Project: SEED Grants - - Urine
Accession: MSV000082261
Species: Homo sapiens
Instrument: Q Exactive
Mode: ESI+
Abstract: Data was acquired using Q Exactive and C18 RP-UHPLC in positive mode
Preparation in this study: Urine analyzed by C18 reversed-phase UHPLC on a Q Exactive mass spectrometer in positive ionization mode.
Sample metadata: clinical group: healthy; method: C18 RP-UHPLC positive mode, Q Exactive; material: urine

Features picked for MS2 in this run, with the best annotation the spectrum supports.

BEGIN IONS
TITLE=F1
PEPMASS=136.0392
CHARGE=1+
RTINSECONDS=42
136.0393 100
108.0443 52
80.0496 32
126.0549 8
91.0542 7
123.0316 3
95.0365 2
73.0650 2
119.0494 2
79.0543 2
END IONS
The ion is C7H6NO2+. Likely class: Benzene and substituted derivatives.
Fragment ions: 80.0496: C5H6N+ (loss of C2O2); 108.0443: C6H6NO+ (loss of CO); 136.0393: C7H6NO2+ (precursor)

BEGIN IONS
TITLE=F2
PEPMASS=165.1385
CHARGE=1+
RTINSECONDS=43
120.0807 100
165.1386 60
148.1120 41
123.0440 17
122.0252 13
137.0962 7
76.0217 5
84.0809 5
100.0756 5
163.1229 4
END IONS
The ion is C10H17N2+.
Fragment ions: 84.0809: C5H10N+ (loss of C5H7N); 120.0807: C8H10N+ (loss of C2H7N); 148.1120: C10H14N+ (loss of NH3); 165.1386: C10H17N2+ (precursor)

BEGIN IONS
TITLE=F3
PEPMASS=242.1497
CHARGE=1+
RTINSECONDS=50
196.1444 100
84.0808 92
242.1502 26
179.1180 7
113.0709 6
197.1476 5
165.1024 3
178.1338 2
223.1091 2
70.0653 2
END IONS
Ion C11H20N3O3+, likely [M+H]+ of C11H19N3O3; structure open.
Ranked candidates for C11H19N3O3 [M+H]+: N6-[(2R)-3,4-Dihydro-2H-pyrrol-2-ylcarbonyl]-lysine, NC(CCCCNC(=O)C1CCC=N1)C(=O)O (33%); 2-amino-6-[[(2S)-2-aminopent-4-ynoyl]amino]hexanoic acid, C#CCC(N)C(=O)NCCCCC(N)C(=O)O (5%); none of these (62%)
Fragment ions: 84.0808: C5H10N+; 113.0709: C5H9N2O+; 179.1180: C10H15N2O+ (loss of CH5NO2); 196.1444: C10H18N3O+ (loss of CH2O2); 242.1502: C11H20N3O3+ (precursor)

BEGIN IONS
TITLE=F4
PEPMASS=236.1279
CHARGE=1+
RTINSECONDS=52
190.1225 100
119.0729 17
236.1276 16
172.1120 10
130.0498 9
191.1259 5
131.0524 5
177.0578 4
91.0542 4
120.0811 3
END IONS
Ion C13H18NO3+, likely [M+H]+ of C13H17NO3; structure open.
Ranked candidates for C13H17NO3 [M+H]+: CC(=O)C(C)NC(Cc1ccccc1)C(=O)O (in silico) (19%); none of these (81%)
Fragment ions: 119.0729: C8H9N+•; 130.0498: C5H8NO3+; 172.1120: C12H14N+ (loss of CH2O2 + H2O); 190.1225: C12H16NO+ (loss of CH2O2); 236.1276: C13H18NO3+ (precursor)

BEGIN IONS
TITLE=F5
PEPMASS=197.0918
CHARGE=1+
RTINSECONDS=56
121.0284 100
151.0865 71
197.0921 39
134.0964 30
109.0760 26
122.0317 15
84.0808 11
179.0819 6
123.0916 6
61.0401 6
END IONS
The ion is C9H13N2O3+.
Fragment ions: 84.0808: C5H10N+; 109.0760: C6H9N2+ (loss of C3H4O3); 121.0284: C7H5O2+ (loss of C2H8N2O); 123.0916: C7H11N2+ (loss of C2H2O3); 151.0865: C8H11N2O+ (loss of CH2O2); 179.0819: C9H11N2O2+ (loss of H2O); 197.0921: C9H13N2O3+ (precursor)

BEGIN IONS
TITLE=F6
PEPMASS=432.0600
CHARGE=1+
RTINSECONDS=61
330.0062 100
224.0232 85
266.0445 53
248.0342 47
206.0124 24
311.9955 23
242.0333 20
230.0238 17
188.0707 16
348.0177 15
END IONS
No confident match or formula.

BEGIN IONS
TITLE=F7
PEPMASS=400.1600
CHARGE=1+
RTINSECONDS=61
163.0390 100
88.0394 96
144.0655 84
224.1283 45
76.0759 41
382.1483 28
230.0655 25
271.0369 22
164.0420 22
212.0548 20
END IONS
Tentative composition C18H26NO9+.
Fragment ions: 76.0759: C3H10NO+; 88.0394: C3H6NO2+; 144.0655: C6H10NO3+; 163.0390: C9H7O3+; 212.0548: C9H10NO5+; 224.1283: C12H18NO3+; 230.0655: C9H12NO6+; 382.1483: C18H24NO8+ (loss of H2O)

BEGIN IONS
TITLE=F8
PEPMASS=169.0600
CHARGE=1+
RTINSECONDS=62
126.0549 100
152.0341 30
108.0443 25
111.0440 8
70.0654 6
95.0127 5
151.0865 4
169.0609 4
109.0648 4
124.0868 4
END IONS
Ion C7H9N2O3+, likely [M+H]+ of C7H8N2O3; structure open.
Fragment ions: 70.0654: C4H8N+ (loss of C3HNO3); 95.0127: C5H3O2+ (loss of C2H6N2O); 108.0443: C6H6NO+ (loss of CH3NO2); 111.0440: C6H7O2+ (loss of CH2N2O); 126.0549: C6H8NO2+ (loss of HNCO); 152.0341: C7H6NO3+ (loss of NH3); 169.0609: C7H9N2O3+ (precursor)

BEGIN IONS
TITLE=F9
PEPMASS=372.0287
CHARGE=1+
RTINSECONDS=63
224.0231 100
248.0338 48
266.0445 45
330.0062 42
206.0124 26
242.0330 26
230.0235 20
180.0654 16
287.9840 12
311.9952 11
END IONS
Unknown.

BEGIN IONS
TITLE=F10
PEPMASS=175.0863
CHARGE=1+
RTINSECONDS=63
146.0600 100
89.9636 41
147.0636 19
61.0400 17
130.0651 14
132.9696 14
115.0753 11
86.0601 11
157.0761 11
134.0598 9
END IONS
The ion is C10H11N2O+.
Fragment ions: 86.0601: C4H8NO+ (loss of C6H3N); 130.0651: C9H8N+ (loss of CH3NO); 134.0598: C8H8NO+ (loss of C2H3N); 146.0600: C9H8NO+ (loss of CH3N); 157.0761: C10H9N2+ (loss of H2O)

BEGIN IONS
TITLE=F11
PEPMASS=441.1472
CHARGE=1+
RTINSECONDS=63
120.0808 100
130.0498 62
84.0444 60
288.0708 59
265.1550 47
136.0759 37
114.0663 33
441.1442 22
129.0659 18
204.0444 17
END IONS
Ion C19H25N2O10+, likely [M+H]+ of C19H24N2O10; structure open.
Ranked candidates for C19H24N2O10 [M+H]+: NC(=O)CCC(NC(=O)Cc1ccccc1)C(=O)OC1OC(C(=O)O)C(O)C(O)C1O (in silico) (10%); none of these (90%)
Fragment ions: 84.0444: C4H6NO+; 120.0808: C8H10N+; 129.0659: C5H9N2O2+; 130.0498: C5H8NO3+; 136.0759: C8H10NO+; 265.1550: C14H21N2O3+; 288.0708: C11H14NO8+

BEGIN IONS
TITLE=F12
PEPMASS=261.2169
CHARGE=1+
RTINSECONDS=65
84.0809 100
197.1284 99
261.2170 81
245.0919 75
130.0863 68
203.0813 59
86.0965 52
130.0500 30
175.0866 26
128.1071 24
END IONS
The ion is C13H29N2O3+.
Fragment ions: 84.0809: C5H10N+; 86.0965: C5H12N+; 128.1071: C7H14NO+; 130.0500: C5H8NO3+; 130.0863: C6H12NO2+; 261.2170: C13H29N2O3+ (precursor)

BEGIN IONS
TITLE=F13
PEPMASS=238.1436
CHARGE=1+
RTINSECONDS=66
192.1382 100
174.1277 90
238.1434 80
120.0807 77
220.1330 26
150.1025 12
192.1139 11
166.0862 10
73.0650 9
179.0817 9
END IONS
Level 3: related to the [M+H]+ ion of a known compound, CC(O)CNC(Cc1ccccc1)C(=O)O, with +CH2 (+14.0157 Da). Ion C13H20NO3+, neutral C13H19NO3. The scaffold is a hypothesis.
Fragment ions: 120.0807: C8H10N+; 174.1277: C12H16N+ (loss of CH2O2 + H2O); 192.1382: C12H18NO+ (loss of CH2O2); 220.1330: C13H18NO2+ (loss of H2O); 238.1434: C13H20NO3+ (precursor)

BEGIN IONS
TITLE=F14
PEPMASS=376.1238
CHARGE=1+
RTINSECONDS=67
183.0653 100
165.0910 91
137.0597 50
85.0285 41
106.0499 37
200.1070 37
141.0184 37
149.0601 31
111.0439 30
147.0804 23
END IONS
Tentative composition C15H22NO10+.
Fragment ions: 85.0285: C4H5O2+; 111.0439: C6H7O2+; 137.0597: C8H9O2+; 141.0184: C6H5O4+; 147.0804: C10H11O+; 149.0601: C9H9O2+; 165.0910: C10H13O2+; 183.0653: C9H11O4+; 200.1070: C13H14NO+

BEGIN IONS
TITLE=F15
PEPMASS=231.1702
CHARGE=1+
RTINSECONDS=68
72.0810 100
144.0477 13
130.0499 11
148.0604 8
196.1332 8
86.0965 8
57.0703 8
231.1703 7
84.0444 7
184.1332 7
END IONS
The ion is C11H23N2O3+.
Fragment ions: 57.0703: C4H9+; 72.0810: C4H10N+; 84.0444: C4H6NO+; 86.0965: C5H12N+; 130.0499: C5H8NO3+; 184.1332: C10H18NO2+ (loss of CH5NO); 196.1332: C11H18NO2+ (loss of H2O + NH3); 231.1703: C11H23N2O3+ (precursor)

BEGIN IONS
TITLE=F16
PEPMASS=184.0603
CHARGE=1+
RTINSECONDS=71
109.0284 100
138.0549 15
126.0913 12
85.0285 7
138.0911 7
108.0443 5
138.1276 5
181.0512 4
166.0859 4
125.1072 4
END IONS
Ion C8H10NO4+, likely [M+H]+ of C8H9NO4; structure open.
Fragment ions: 85.0285: C4H5O2+ (loss of C4H5NO2); 108.0443: C6H6NO+ (loss of C2H4O3); 109.0284: C6H5O2+ (loss of C2H5NO2); 138.0549: C7H8NO2+ (loss of CH2O2)

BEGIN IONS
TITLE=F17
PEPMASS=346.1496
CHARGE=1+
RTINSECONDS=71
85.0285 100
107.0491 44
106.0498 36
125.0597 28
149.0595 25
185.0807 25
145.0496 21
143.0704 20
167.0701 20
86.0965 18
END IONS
The ion is C15H24NO8+.
Fragment ions: 85.0285: C4H5O2+; 107.0491: C7H7O+; 125.0597: C7H9O2+; 143.0704: C7H11O3+; 145.0496: C6H9O4+; 149.0595: C9H9O2+; 167.0701: C9H11O3+; 185.0807: C9H13O4+

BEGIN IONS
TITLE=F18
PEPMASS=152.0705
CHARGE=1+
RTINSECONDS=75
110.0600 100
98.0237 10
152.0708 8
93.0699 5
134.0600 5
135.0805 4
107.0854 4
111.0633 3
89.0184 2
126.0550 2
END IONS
The ion is C8H10NO2+. May be an in-source fragment.
Fragment ions: 93.0699: C7H9+ (loss of CHNO2); 98.0237: C4H4NO2+ (loss of C4H6); 110.0600: C6H8NO+ (loss of C2H2O); 134.0600: C8H8NO+ (loss of H2O); 152.0708: C8H10NO2+ (precursor)

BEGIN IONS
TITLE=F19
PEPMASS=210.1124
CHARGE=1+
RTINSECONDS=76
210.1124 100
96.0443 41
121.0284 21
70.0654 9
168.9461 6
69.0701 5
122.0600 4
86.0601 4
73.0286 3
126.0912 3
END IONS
Ion C11H16NO3+, likely [M+H]+ of C11H15NO3; structure open.
Ranked candidates for C11H15NO3 [M+H]+: CCC(C)C(C(=O)O)n1ccccc1=O (in silico) (7%); 2-(2-formylpyrrol-1-yl)-4-methylpentanoic acid, CC(C)CC(C(=O)O)n1cccc1C=O (3%); 2-(2-formylpyrrol-1-yl)-3-methylpentanoic acid, CCC(C)C(C(=O)O)n1cccc1C=O (3%); none of these (87%)
Fragment ions: 69.0701: C5H9+; 70.0654: C4H8N+; 73.0286: C3H5O2+; 86.0601: C4H8NO+; 96.0443: C5H6NO+; 121.0284: C7H5O2+ (loss of C4H11NO); 122.0600: C7H8NO+ (loss of C4H8O2); 126.0912: C7H12NO+ (loss of C4H4O2); 210.1124: C11H16NO3+ (precursor)

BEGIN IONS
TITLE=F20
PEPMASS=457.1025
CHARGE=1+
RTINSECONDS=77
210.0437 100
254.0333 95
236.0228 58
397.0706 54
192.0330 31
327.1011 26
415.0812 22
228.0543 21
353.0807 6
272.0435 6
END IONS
Not annotated.
